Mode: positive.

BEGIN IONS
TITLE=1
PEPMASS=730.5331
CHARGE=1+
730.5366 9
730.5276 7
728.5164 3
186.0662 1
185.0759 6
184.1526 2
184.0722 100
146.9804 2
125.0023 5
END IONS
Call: Likely formula C40H76NO8P ([M+H]+, ion C40H77NO8P+). Class: Glycerophospholipids. Retention time: 10.8 min.

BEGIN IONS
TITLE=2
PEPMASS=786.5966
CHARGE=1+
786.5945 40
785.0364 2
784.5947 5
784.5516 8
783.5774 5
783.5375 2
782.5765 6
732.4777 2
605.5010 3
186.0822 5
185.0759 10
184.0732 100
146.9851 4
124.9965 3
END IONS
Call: Composition C44H85NO8P+; not identified further. Retention time: 10.8 min.
Assigned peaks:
786.5945 C44H85NO8P+ precursor
146.9851 C4H4O4P+

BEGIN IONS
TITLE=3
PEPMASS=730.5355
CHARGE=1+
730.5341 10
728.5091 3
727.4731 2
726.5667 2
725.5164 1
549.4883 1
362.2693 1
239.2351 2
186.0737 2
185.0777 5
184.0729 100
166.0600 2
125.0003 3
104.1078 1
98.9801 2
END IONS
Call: Lipid: PC 32:2 (C40H76NO8P, [M+H]+). Only the total of carbons and double bonds is known. Retention time: 10.8 min.

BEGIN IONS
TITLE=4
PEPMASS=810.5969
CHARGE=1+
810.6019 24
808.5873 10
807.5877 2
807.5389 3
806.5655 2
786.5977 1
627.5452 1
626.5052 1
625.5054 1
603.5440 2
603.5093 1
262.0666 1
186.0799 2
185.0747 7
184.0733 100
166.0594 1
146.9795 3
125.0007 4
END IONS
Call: Likely formula C46H84NO8P ([M+H]+, ion C46H85NO8P+). Class: Glycerophospholipids. Retention time: 11.1 min.
Assigned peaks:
810.6019 C46H85NO8P+ precursor
125.0007 C2H6O4P+

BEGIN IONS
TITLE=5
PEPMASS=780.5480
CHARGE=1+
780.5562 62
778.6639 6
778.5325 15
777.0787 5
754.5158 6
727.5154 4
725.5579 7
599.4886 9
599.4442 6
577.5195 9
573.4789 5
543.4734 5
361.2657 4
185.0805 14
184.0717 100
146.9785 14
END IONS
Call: Likely formula C44H78NO8P ([M+H]+, ion C44H79NO8P+). Class: Glycerophospholipids. Retention time: 11.1 min.
Assigned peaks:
780.5562 C44H79NO8P+ precursor
577.5195 C37H69O4+
185.0805 C9H13O4+

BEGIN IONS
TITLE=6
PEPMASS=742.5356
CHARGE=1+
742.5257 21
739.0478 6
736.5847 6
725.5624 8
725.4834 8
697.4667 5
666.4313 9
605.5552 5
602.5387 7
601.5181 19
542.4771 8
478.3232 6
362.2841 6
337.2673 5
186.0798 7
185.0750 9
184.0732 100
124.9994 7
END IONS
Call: Composition C41H77NO8P+; not identified further. Class: Glycerophospholipids. Retention time: 11.1 min.
Assigned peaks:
605.5552 C39H73O4+
601.5181 C39H69O4+
478.3232 C24H49NO6P+
124.9994 C2H6O4P+

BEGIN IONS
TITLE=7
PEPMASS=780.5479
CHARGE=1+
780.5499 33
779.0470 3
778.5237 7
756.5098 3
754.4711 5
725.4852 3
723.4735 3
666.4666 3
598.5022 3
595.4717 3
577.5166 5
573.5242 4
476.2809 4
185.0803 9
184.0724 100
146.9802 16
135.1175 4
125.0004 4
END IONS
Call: Likely formula C44H78NO8P ([M+H]+, ion C44H79NO8P+). Class: Glycerophospholipids. Retention time: 11.2 min.
Assigned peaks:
780.5499 C44H79NO8P+ precursor
577.5166 C37H69O4+
573.5242 C38H69O3+
185.0803 C9H13O4+
135.1175 C10H15+
125.0004 C2H6O4P+

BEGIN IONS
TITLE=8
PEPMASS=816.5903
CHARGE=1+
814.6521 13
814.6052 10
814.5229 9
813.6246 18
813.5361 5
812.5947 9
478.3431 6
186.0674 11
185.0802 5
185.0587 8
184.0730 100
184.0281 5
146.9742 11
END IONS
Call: ether phosphatidylcholine; PC O-40:8; C48H82NO7P; [M+H]+. Only the total of carbons and double bonds is known. Retention time: 11.3 min.
Assigned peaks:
478.3431 C28H49NO3P+
185.0802 C9H13O4+

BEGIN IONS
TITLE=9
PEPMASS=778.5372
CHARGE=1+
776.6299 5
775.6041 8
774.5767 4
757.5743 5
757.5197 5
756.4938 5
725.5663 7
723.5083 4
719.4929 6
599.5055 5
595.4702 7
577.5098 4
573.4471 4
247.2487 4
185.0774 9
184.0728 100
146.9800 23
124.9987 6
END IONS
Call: Likely formula C44H76NO8P ([M+H]+, ion C44H77NO8P+). Class: Glycerophospholipids. Retention time: 11.3 min.
Assigned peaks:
719.4929 C42H72O7P+ (C2H5NO lost)
599.5055 C39H67O4+
124.9987 C2H6O4P+

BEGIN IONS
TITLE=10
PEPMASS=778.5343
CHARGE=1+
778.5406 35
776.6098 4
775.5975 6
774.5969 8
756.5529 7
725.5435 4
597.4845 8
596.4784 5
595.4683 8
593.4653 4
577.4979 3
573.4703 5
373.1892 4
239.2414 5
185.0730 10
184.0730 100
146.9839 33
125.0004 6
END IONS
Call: Likely formula C44H76NO8P ([M+H]+, ion C44H77NO8P+). Retention time: 11.3 min.
Assigned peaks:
778.5406 C44H77NO8P+ precursor
146.9839 C4H4O4P+
125.0004 C2H6O4P+

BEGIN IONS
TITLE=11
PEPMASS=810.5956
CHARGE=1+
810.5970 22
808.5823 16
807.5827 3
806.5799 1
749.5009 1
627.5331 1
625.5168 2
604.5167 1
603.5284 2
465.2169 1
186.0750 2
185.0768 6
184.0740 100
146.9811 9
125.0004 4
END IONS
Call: Likely formula C46H84NO8P ([M+H]+, ion C46H85NO8P+). Class: Glycerophospholipids. Retention time: 11.6 min.

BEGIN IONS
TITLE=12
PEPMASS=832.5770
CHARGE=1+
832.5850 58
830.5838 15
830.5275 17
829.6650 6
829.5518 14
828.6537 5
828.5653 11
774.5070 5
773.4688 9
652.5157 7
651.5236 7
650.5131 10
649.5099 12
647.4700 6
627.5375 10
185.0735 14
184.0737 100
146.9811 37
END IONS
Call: Composition C46H84NNaO8P+; not identified further. Class: Glycerophospholipids. Another ion of the same compound would help confirm this. Retention time: 11.6 min.
Assigned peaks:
832.5850 C46H84NNaO8P+ precursor
774.5070 C42H74NNaO8P+ (C4H10 lost)
146.9811 C2H5NaO4P+

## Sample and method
Organism listed for the study: Mus musculus
Instrument: maXis 4G
Sample: material: lung tissue; clinical group: diseased lung
Title: Subset of metabolome from diseased human lung for protocol example
